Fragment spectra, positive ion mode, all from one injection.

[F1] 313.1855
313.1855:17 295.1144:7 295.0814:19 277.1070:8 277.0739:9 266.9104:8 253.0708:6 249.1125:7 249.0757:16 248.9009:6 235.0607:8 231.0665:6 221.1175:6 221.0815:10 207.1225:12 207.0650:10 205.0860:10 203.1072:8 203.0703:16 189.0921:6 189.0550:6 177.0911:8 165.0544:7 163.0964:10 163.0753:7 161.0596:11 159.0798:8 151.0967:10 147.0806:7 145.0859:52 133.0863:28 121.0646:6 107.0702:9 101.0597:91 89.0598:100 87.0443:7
Likely formula C13H28O8 ([M+H]+, ion C13H29O8+). Elutes at 2.6 min.
Candidates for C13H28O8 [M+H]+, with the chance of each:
- OCCOCCOCCOCC(O)COCCOCCO (in silico) 0.08
- OCCOCCOCCOCC(CO)OCCOCCO 0.06
- pentaerythritol ethoxylate (3/4 EO/OH), OCCOCC(COCCO)(COCCO)COCCO 0.03
- not listed 0.83
Peaks:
- 87.0443: C4H7O2+
- 89.0598: C4H9O2+
- 101.0597: C5H9O2+
- 107.0702: C4H11O3+
- 121.0646: C8H9O+
- 133.0863: C6H13O3+
- 145.0859: C7H13O3+
- 147.0806: C10H11O+
- 151.0967: C6H15O4+
- 159.0798: C11H11O+
- 161.0596: C10H9O2+
- 163.0753: C10H11O2+
- 163.0964: C7H15O4+
- 165.0544: C9H9O3+
- 207.1225: C9H19O5+
- 313.1855: precursor

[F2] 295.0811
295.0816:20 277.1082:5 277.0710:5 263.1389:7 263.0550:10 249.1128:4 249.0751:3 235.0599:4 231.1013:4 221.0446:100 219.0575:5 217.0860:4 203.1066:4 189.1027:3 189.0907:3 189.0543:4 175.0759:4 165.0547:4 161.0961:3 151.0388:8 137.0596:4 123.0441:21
The ion is C14H15O7+. Elutes at 3.1 min.
Peaks:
- 123.0441: C7H7O2+
- 137.0596: C8H9O2+
- 151.0388: C8H7O3+
- 165.0547: C9H9O3+
- 189.0543: C11H9O3+
- 221.0446: C11H9O5+ loss of C3H6O2
- 263.0550: C13H11O6+ loss of CH4O
- 277.0710: C14H13O6+ loss of H2O
- 295.0816: precursor

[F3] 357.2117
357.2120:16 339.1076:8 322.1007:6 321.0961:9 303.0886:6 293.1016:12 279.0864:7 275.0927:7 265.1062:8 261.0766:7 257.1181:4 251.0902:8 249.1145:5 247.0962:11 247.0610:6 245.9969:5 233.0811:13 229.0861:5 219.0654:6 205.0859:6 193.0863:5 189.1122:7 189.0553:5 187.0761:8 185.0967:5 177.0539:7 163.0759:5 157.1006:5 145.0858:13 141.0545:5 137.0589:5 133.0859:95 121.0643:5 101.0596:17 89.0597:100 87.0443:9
Likely formula C15H32O9 ([M+H]+, ion C15H33O9+). Elutes at 3.2 min.
Peaks:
- 87.0443: C4H7O2+
- 89.0597: C4H9O2+
- 101.0596: C5H9O2+
- 121.0643: C8H9O+
- 133.0859: C6H13O3+
- 137.0589: C8H9O2+
- 141.0545: C7H9O3+
- 145.0858: C7H13O3+
- 157.1006: C12H13+
- 163.0759: C10H11O2+
- 177.0539: C10H9O3+
- 185.0967: C13H13O+
- 187.0761: C12H11O2+
- 189.1122: C9H17O4+
- 193.0863: C11H13O3+
- 357.2120: precursor

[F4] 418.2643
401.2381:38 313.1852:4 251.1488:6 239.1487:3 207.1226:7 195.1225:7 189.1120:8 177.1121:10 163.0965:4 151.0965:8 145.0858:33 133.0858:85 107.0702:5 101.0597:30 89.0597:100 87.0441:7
Likely formula C17H36O10 ([M+NH4]+, ion C17H40NO10+). Elutes at 3.4 min.
Candidates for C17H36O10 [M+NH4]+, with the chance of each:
- OCCOCCOCCOCCOCCOCC(O)COCCOCCO (in silico) 0.08
- OCCOCCOCCOCCOCC(O)COCCOCCOCCO (in silico) 0.07
- not listed 0.85
Peaks:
- 87.0441: C4H7O2+
- 89.0597: C4H9O2+
- 101.0597: C5H9O2+
- 107.0702: C4H11O3+
- 133.0858: C6H13O3+
- 145.0858: C7H13O3+
- 151.0965: C6H15O4+
- 163.0965: C7H15O4+
- 177.1121: C8H17O4+
- 189.1120: C9H17O4+
- 195.1225: C8H19O5+
- 207.1226: C9H19O5+
- 401.2381: C17H37O10+ loss of NH3

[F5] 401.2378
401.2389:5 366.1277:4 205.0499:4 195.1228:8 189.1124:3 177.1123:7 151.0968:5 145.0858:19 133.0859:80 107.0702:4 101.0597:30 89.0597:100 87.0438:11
Likely formula C17H36O10 ([M+H]+, ion C17H37O10+). Elutes at 3.4 min.
Candidates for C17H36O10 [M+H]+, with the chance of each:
- OCCOCCOCCOCCOCC(O)COCCOCCOCCO (in silico) 0.08
- OCCOCCOCCOCCOCC(CO)OCCOCCOCCO (in silico) 0.03
- not listed 0.89
Peaks:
- 87.0438: C4H7O2+
- 89.0597: C4H9O2+
- 101.0597: C5H9O2+
- 133.0859: C6H13O3+
- 145.0858: C7H13O3+
- 151.0968: C6H15O4+
- 177.1123: C8H17O4+
- 195.1228: C8H19O5+
- 401.2389: precursor

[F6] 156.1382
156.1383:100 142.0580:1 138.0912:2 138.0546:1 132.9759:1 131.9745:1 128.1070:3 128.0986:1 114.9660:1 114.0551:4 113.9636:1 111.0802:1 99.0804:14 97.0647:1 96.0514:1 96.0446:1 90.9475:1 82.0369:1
Likely formula C9H17NO ([M+H]+, ion C9H18NO+). Elutes at 3.4 min.
Candidates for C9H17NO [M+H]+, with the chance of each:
- N-cyclopropylhexanamide, CCCCCC(=O)NC1CC1 0.14
- not listed 0.86
Peaks:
- 97.0647: C6H9O+ loss of C3H9N
- 99.0804: C6H11O+ loss of C3H7N
- 111.0802: C7H11O+ loss of C2H7N
- 128.1070: C7H14NO+ loss of C2H4
- 156.1383: precursor

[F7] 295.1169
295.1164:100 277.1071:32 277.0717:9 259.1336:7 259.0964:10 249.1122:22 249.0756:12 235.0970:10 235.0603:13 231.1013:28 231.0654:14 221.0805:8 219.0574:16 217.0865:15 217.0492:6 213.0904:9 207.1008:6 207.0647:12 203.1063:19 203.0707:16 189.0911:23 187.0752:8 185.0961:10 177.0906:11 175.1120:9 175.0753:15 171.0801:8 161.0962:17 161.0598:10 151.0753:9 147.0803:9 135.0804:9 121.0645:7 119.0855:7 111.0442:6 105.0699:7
Likely formula C15H18O6 ([M+H]+, ion C15H19O6+). Elutes at 3.5 min.
Candidates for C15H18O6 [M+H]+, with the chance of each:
- Merrilactone A, CC12OC3C4(C)C(=O)OCC4(C)C4(CC1O)OC(=O)CC324 0.10
- not listed 0.90
Peaks:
- 105.0699: C8H9+
- 111.0442: C6H7O2+
- 119.0855: C9H11+
- 121.0645: C8H9O+
- 135.0804: C9H11O+
- 147.0803: C10H11O+
- 151.0753: C9H11O2+
- 161.0598: C10H9O2+
- 161.0962: C11H13O+
- 171.0801: C12H11O+
- 175.0753: C11H11O2+
- 175.1120: C12H15O+
- 177.0906: C11H13O2+
- 185.0961: C13H13O+
- 187.0752: C12H11O2+
- 189.0911: C12H13O2+
- 203.0707: C12H11O3+ loss of C3H8O3
- 203.1063: C13H15O2+ loss of C2H4O4
- 207.0647: C11H11O4+ loss of C4H8O2
- 207.1008: C12H15O3+ loss of C3H4O3
- 213.0904: C14H13O2+ loss of CH6O4
- 217.0492: C12H9O4+ loss of C3H10O2
- 217.0865: C13H13O3+ loss of C2H6O3
- 221.0805: C12H13O4+ loss of C3H6O2
- 231.0654: C13H11O4+ loss of C2H8O2
- 231.1013: C14H15O3+ loss of CH2O2 + H2O
- 235.0603: C12H11O5+ loss of C3H8O
- 235.0970: C13H15O4+ loss of C2H4O2
- 249.0756: C13H13O5+ loss of C2H6O
- 249.1122: C14H17O4+ loss of CH2O2
- 259.0964: C15H15O4+ loss of 2 H2O
- 277.1071: C15H17O5+ loss of H2O
- 295.1164: precursor

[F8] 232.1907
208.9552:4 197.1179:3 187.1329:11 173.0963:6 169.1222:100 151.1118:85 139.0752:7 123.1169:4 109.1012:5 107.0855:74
Likely formula C12H22O3 ([M+NH4]+, ion C12H26NO3+). Elutes at 3.6 min.
Peaks:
- 107.0855: C8H11+
- 109.1012: C8H13+
- 151.1118: C10H15O+ loss of C2H11NO2
- 169.1222: C10H17O2+ loss of C2H9NO
- 187.1329: C10H19O3+ loss of C2H7N

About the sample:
Source given for the study: environmental samples
Mass spectrometer: Q Exactive
Material: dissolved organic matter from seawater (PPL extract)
Extract: solid phase extraction (PPL), methanol
Method: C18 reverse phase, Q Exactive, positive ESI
Dataset: Lab ETNP 2017 and 2018
MassIVE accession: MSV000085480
